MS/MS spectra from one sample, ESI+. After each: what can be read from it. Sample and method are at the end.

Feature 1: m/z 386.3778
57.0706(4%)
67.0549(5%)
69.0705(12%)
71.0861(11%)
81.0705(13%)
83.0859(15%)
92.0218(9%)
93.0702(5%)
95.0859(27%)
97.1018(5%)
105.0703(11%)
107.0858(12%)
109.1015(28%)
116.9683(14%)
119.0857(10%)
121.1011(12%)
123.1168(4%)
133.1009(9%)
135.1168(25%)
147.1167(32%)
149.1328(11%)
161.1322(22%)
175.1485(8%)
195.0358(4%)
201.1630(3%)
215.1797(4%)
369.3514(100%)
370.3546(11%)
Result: Composition C27H48N+; not identified further. Confidence 0.99. tR 1166 s.
Peak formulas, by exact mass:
- m/z 57.0706 C4H9+
- m/z 67.0549 C5H7+
- m/z 69.0705 C5H9+
- m/z 71.0861 C5H11+
- m/z 81.0705 C6H9+
- m/z 83.0859 C6H11+
- m/z 93.0702 C7H9+
- m/z 95.0859 C7H11+
- m/z 97.1018 C7H13+
- m/z 105.0703 C8H9+
- m/z 107.0858 C8H11+
- m/z 109.1015 C8H13+
- m/z 119.0857 C9H11+
- m/z 121.1011 C9H13+
- m/z 133.1009 C10H13+
- m/z 135.1168 C10H15+
- m/z 147.1167 C11H15+
- m/z 149.1328 C11H17+
- m/z 161.1322 C12H17+
- m/z 175.1485 C13H19+
- m/z 215.1797 C16H23+
- m/z 369.3514 C27H45+ (NH3 lost)

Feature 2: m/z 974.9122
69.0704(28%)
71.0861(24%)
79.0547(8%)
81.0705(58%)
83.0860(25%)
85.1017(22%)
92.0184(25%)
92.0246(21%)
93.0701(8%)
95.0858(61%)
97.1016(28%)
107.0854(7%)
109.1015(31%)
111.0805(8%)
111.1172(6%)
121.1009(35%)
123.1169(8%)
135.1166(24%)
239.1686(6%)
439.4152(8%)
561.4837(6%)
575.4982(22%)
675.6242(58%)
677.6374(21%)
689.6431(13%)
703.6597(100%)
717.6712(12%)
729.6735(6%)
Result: Likely formula C62H116O6 ([M+NH4]+, ion C62H120NO6+). Likely class: Glycerolipids. Confidence 0.97. tR 1195 s.
Peak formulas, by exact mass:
- m/z 69.0704 C5H9+
- m/z 71.0861 C5H11+
- m/z 79.0547 C6H7+
- m/z 81.0705 C6H9+
- m/z 83.0860 C6H11+
- m/z 85.1017 C6H13+
- m/z 93.0701 C7H9+
- m/z 95.0858 C7H11+
- m/z 97.1016 C7H13+
- m/z 107.0854 C8H11+
- m/z 109.1015 C8H13+
- m/z 111.0805 C7H11O+
- m/z 111.1172 C8H15+
- m/z 121.1009 C9H13+
- m/z 123.1169 C9H15+
- m/z 135.1166 C10H15+
- m/z 439.4152 C28H55O3+
- m/z 703.6597 C46H87O4+

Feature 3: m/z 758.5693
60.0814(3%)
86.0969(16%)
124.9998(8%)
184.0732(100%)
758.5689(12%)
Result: [M+H]+ of PC 34:2, C42H80NO8P. Confidence 0.99. tR 1318 s.
Peak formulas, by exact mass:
- m/z 86.0969 C5H12N+
- m/z 124.9998 C2H6O4P+
- m/z 184.0732 C5H15NO4P+
- m/z 758.5689 C42H81NO8P+ precursor

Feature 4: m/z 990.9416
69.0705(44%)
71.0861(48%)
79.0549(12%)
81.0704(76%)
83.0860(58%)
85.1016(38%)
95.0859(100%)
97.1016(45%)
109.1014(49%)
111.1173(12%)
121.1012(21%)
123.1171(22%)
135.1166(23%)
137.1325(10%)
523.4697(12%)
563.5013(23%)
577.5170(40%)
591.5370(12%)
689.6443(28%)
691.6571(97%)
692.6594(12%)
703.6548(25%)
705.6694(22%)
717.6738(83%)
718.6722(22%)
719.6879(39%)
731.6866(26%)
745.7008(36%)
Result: Composition C63H124NO6+; not identified further. Confidence 0.98. tR 1213 s.
Peak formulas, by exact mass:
- m/z 69.0705 C5H9+
- m/z 71.0861 C5H11+
- m/z 79.0549 C6H7+
- m/z 81.0704 C6H9+
- m/z 83.0860 C6H11+
- m/z 85.1016 C6H13+
- m/z 95.0859 C7H11+
- m/z 97.1016 C7H13+
- m/z 109.1014 C8H13+
- m/z 111.1173 C8H15+
- m/z 121.1012 C9H13+
- m/z 123.1171 C9H15+
- m/z 135.1166 C10H15+
- m/z 137.1325 C10H17+
- m/z 591.5370 C38H71O4+
- m/z 689.6443 C45H85O4+
- m/z 718.6722 C46H88NO4+

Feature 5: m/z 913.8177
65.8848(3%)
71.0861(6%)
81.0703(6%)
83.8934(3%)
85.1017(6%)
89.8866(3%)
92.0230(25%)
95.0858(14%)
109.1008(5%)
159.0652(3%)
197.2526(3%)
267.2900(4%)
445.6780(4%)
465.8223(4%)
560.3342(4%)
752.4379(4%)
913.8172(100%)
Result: Ion formula probably C57H110NaO6+. tR 1186 s.
Peak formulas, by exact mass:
- m/z 71.0861 C5H11+
- m/z 81.0703 C6H9+
- m/z 85.1017 C6H13+
- m/z 95.0858 C7H11+
- m/z 109.1008 C8H13+
- m/z 159.0652 C7H11O4+
- m/z 913.8172 C57H110NaO6+ precursor

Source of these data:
Mass spectrometer: Q-Exactive MS
Study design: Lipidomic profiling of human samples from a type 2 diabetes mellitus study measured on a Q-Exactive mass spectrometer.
Run type: pooled QC
Dataset: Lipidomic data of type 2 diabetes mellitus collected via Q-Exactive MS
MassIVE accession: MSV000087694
